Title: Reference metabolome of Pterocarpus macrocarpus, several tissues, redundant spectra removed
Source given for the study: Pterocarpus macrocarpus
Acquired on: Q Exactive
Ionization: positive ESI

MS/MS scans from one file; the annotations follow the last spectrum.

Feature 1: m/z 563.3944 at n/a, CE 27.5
strong (>30%): 81.0706 [C6H9+] 67.0551 [C5H7+] 147.1169 [C11H15+] 95.0861 [C7H11+] 285.1699 [C15H25O5+] 105.0704 [C8H9+] 93.0705 [C7H9+] 267.1591 [C15H23O4+] 79.0549 [C6H7+] 335.2583 [C21H35O3+] 119.0858 [C9H11+] 91.0548 [C7H7+] 121.1015 [C9H13+] 123.1172 [C9H15+] 261.2214 [C18H29O+]
medium (5-30%): 107.0860 [C8H11+] 165.1277 [C11H17O+] 545.3837 [C33H53O6+ loss of H2O]
Feature 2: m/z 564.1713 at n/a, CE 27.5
strong (>30%): 97.0290 [C5H5O2+]
medium (5-30%): 220.0605 [C11H10NO4+] 124.0396 [C6H6NO2+] 400.1239 [C17H22NO10+ loss of C9H8O3] 106.0292 [C6H4NO+] 147.0443 [C9H7O2+]
weak (<5%): 238.0712 [C11H12NO5+] 78.0346
Feature 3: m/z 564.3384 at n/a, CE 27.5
strong (>30%): 93.0705 [C7H9+] 81.0706 [C6H9+] 67.0551 [C5H7+] 79.0549 [C6H7+] 91.0548 [C7H7+] 105.0704 [C8H9+] 351.2535 [C21H35O4+] 269.1749 [C15H25O4+] 107.0860 [C8H11+] 196.0734 [C10H12O4+•] 259.2061 [C18H27O+] 133.1013 [C10H13+] 95.0861 [C7H11+] 119.0860 [C9H11+] 98.0971 69.0707 [C5H9+] 121.1014 [C9H13+] 131.0856 [C10H11+]
Feature 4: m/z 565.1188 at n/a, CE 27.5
strong (>30%): 317.0658 [C16H13O7+] 302.0423 [C15H10O7+•]
medium (5-30%): 479.1188 [C22H23O12+ loss of C3H2O3] 301.0348 [C15H9O7+] 565.1183 [C25H25O15+ precursor] 85.0292 [C4H5O2+] 127.0393 [C6H7O3+]
weak (<5%): 274.0474 69.0344 [C4H5O+] 81.0342 [C5H5O+] 109.0288 547.1072 97.0290 228.0415 318.0697 153.0186
Feature 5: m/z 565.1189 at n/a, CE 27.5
strong (>30%): 317.0655 [C16H13O7+] 302.0422 [C15H10O7+•]
medium (5-30%): 301.0344 [C15H9O7+]
weak (<5%): 274.0475 565.1186 [C25H25O15+ precursor] 228.0422 285.0391
Feature 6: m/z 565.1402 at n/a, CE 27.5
strong (>30%): 127.0392 [C6H7O3+]
medium (5-30%): 109.0288 [C6H5O2+] 99.0446 [C5H7O2+]
weak (<5%): 85.0291 81.0342 259.0451 145.0495 53.0395 97.0290 105.0187
Feature 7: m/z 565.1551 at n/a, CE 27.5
strong (>30%): 271.0602 [C15H11O5+] 287.0552 [C15H11O6+]
medium (5-30%): 317.0657 [C16H13O7+] 302.0421 433.1129 [C21H21O10+ loss of C5H8O4] 153.0184 [C7H5O4+] 287.0891
weak (<5%): 85.0281 [C4H5O2+] 89.0603 [C4H9O2+] 215.0705 [C13H11O3+] 269.0807 69.0334 97.0289 243.0652 127.0392 133.0498 133.0862 57.0335
Feature 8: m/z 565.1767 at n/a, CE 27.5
strong (>30%): 127.0392 [C6H7O3+]
medium (5-30%): 97.0290 [C5H5O2+] 85.0291 [C4H5O2+]
weak (<5%): 103.0394 [C4H7O3+] 99.0447 [C5H7O2+] 109.0287 145.0497 81.0342 69.0343
Feature 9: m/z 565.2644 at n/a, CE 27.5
strong (>30%): 105.0704 [C8H9+] 119.0859 [C9H11+] 95.0861 [C7H11+] 565.2650 [C29H41O11+ precursor] 107.0860 [C8H11+] 93.0705 [C7H9+] 109.1016 [C8H13+] 121.1015 [C9H13+] 81.0706 [C6H9+] 289.2168 [C19H29O2+] 243.2114 [C18H27+] 127.0393 [C6H7O3+] 145.1013 [C11H13+] 79.0550 [C6H7+] 271.2058 [C19H27O+] 173.1325 [C13H17+] 67.0551 [C5H7+] 133.1014 [C10H13+]
Feature 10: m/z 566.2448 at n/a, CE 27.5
strong (>30%): 97.0290 [C5H5O2+] 85.0291 [C4H5O2+] 69.0344 [C4H5O+] 127.0393 [C6H7O3+] 105.0188 [C3H5O4+] 87.0084 [C3H3O3+] 109.0289 [C6H5O2+] 81.0343 [C5H5O+]
medium (5-30%): 145.0497 [C6H9O4+] 115.0394 [C5H7O3+] 99.0446 [C5H7O2+] 151.1120 [C10H15O+] 69.0708 [C5H9+] 231.0503 [C9H11O7+] 345.0823 [C14H17O10+] 87.0446 [C4H7O2+] 57.0344 [C3H5O+] 159.0293 [C6H7O5+]
Feature 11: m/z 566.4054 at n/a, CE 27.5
strong (>30%): 93.0705 [C7H9+] 291.2322 [C19H31O2+] 79.0550 [C6H7+] 107.0861 [C8H11+] 135.1170 [C10H15+] 121.1015 [C9H13+] 81.0706 [C6H9+] 67.0551 [C5H7+] 95.0862 [C7H11+] 91.0548 [C7H7+]
medium (5-30%): 119.0859 [C9H11+] 149.1328 [C11H17+] 105.0704 [C8H9+] 55.0551 [C4H7+] 133.1014 [C10H13+] 69.0708 [C5H9+] 109.1016 [C8H13+] 131.0857 [C10H11+]
Feature 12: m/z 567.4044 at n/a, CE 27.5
strong (>30%): 95.0861 [C7H11+] 423.3626 [C30H47O+ loss of C6H8O4] 107.0860 [C8H11+] 109.1016 [C8H13+] 81.0706 [C6H9+] 121.1015 [C9H13+] 119.0859 [C9H11+] 133.1015 [C10H13+] 93.0706 [C7H9+] 127.0395 [C6H7O3+] 67.0551 [C5H7+] 105.0704 [C8H9+] 201.1644 [C15H21+] 149.1324 [C11H17+] 147.1167 [C11H15+] 203.1796 [C15H23+] 145.0495 [C6H9O4+] 135.1173 [C10H15+]
Feature 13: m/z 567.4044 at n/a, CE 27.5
strong (>30%): 567.4031 [C36H55O5+ precursor] 105.0703 [C8H9+] 81.0706 [C6H9+] 91.0548 [C7H7+] 67.0551 [C5H7+] 93.0705 [C7H9+] 79.0549 [C6H7+] 275.2011 [C18H27O2+] 95.0860 [C7H11+] 119.0858 [C9H11+] 145.1014 [C11H13+] 133.1013 [C10H13+] 107.0860 [C8H11+] 549.3937 [C36H53O4+ loss of H2O] 131.0858 [C10H11+] 109.0652 [C7H9O+] 159.1171 [C12H15+] 69.0707 [C5H9+]
Feature 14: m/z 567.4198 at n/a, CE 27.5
strong (>30%): 119.0859 [C9H11+] 133.1014 [C10H13+] 105.0703 [C8H9+] 567.4186 [C40H55O2+ precursor] 107.0860 [C8H11+] 121.1015 [C9H13+] 93.0705 [C7H9+] 145.1013 [C11H13+] 135.1169 [C10H15+] 81.0707 [C6H9+] 109.1016 [C8H13+] 95.0861 [C7H11+] 91.0548 [C7H7+] 157.1013 [C12H13+] 67.0551 [C5H7+] 173.1328 [C13H17+] 131.0859 [C10H11+] 171.1169 [C13H15+]
Feature 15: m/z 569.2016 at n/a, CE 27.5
strong (>30%): 153.0548 [C8H9O3+] 409.1286 [C23H21O7+ loss of C7H12O4]
medium (5-30%): 513.1400 [C26H25O11+ loss of C4H8] 138.0313 [C7H6O3+•] 299.1285 [C18H19O4+] 257.0811 [C15H13O4+]
weak (<5%): 403.1393 [C21H23O8+ loss of C9H10O3] 179.0705 [C10H11O3+] 173.0601 [C11H9O2+] 465.1917 [C27H29O7+ loss of C3H4O4] 187.0753 495.1303 227.0705 391.1181 85.0291 147.0445 151.0394 91.0549
Feature 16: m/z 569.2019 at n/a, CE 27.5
strong (>30%): 153.0548 [C8H9O3+] 409.1284 [C23H21O7+ loss of C7H12O4]
medium (5-30%): 513.1397 [C26H25O11+ loss of C4H8] 138.0313 [C7H6O3+•] 299.1281 [C18H19O4+] 257.0809 [C15H13O4+] 403.1392 [C21H23O8+ loss of C9H10O3] 465.1916 [C27H29O7+ loss of C3H4O4]
weak (<5%): 173.0599 [C11H9O2+] 179.0707 [C10H11O3+] 85.0291 [C4H5O2+] 495.1293 147.0444 187.0757 199.0755 227.0704 391.1177 151.0392
Feature 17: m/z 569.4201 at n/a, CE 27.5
strong (>30%): 95.0861 [C7H11+] 109.1016 [C8H13+] 145.0496 [C6H9O4+] 101.0238 [C4H5O3+] 119.0859 [C9H11+] 133.1014 [C10H13+] 107.0859 [C8H11+] 135.1170 [C10H15+] 217.1950 [C16H25+] 207.1748 [C14H23O+] 425.3792 [C30H49O+ loss of C6H8O4] 121.1018 [C9H13+] 81.0706 [C6H9+] 93.0703 [C7H9+] 189.1638 [C14H21+] 175.1489 [C13H19+] 407.3693 [C30H47+ loss of C6H10O5] 71.0136 [C3H3O2+]
Feature 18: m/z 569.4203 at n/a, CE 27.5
strong (>30%): 95.0861 [C7H11+] 109.1017 [C8H13+] 107.0859 [C8H11+] 145.0497 [C6H9O4+] 81.0707 [C6H9+] 133.1015 [C10H13+] 101.0238 [C4H5O3+] 119.0860 [C9H11+] 135.1171 [C10H15+] 189.1638 [C14H21+] 217.1955 [C16H25+] 207.1748 [C14H23O+] 121.1016 [C9H13+] 425.3786 [C30H49O+ loss of C6H8O4] 105.0702 [C8H9+] 93.0705 [C7H9+] 161.1324 [C12H17+] 147.1170 [C11H15+]
Feature 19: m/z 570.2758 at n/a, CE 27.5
strong (>30%): 229.1436 [C12H21O4+] 147.1169 [C11H15+] 337.1646 81.0706 [C6H9+] 127.0393 [C6H7O3+] 165.1277 [C11H17O+] 355.1759 105.0704 [C8H9+] 85.0290 [C4H5O2+] 97.0289 [C5H5O2+]
medium (5-30%): 69.0343 [C4H5O+] 123.1171 [C9H15+] 119.0858 [C9H11+] 81.0342 [C5H5O+] 67.0550 [C5H7+] 121.1015 [C9H13+] 373.1873 [C18H29O8+ loss of C6H15NO6] 91.0549 [C7H7+]
Feature 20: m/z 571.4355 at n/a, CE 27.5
strong (>30%): 553.4252 [C36H57O4+ loss of H2O] 81.0707 [C6H9+] 67.0551 [C5H7+] 95.0861 [C7H11+] 459.3470 [C29H47O4+ loss of C7H12O] 93.0705 [C7H9+] 105.0704 [C8H9+] 69.0707 [C5H9+] 119.0858 [C9H11+] 107.0861 [C8H11+] 571.4351 [C36H59O5+ precursor] 79.0550 [C6H7+] 55.0552 [C4H7+] 91.0549 [C7H7+] 145.1014 [C11H13+] 131.0858 [C10H11+] 133.1013 [C10H13+] 159.1169 [C12H15+]

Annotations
1 (563.3944): The ion is C33H55O7+.
2 (564.1713): The ion is C26H30NO13+.
3 (564.3384): The ion is C27H50NO11+. Confidence 0.95.
4 (565.1188): Likely formula C25H24O15 ([M+H]+, ion C25H25O15+). Likely class: Flavonoids.
5 (565.1189): Likely formula C25H24O15 ([M+H]+, ion C25H25O15+). Likely class: Flavonoids. Confidence 0.93.
6 (565.1402): Formula only (level 4): ion C22H29O17+; adduct uncertain.
7 (565.1551): Likely formula C26H28O14 ([M+H]+, ion C26H29O14+). Confidence 0.90.
8 (565.1767): The ion is C23H33O16+. Confidence 1.00.
9 (565.2644): The ion is C29H41O11+.
10 (566.2448): Likely formula C24H36O14 ([M+NH4]+, ion C24H40NO14+). Confidence 0.98.
11 (566.4054): Likely formula C32H52O7 ([M+NH4]+, ion C32H56NO7+). Likely class: Fatty Acyls.
12 (567.4044): The ion is C36H55O5+. Likely class: Prenol lipids.
13 (567.4044): The ion is C36H55O5+.
14 (567.4198): Likely formula C40H54O2 ([M+H]+, ion C40H55O2+). Likely class: Prenol lipids.
Chance of each structure for C40H54O2 [M+H]+: Diatoxanthin, CC(C#CC1=C(C)CC(O)CC1(C)C)=CC=CC(C)=CC=CC=C(C)C=CC=C(C)C=CC1=C(C)CC(O)CC1(C)C (11%); none of these (89%)
15 (569.2016): The ion is C30H33O11+. Confidence 0.94.
16 (569.2019): The ion is C30H33O11+. Confidence 0.94.
17 (569.4201): The ion is C36H57O5+. Likely class: Prenol lipids.
18 (569.4203): The ion is C36H57O5+. Likely class: Prenol lipids. Confidence 0.99.
19 (570.2758): Likely formula C24H40O14 ([M+NH4]+, ion C24H44NO14+).
20 (571.4355): The ion is C36H59O5+.
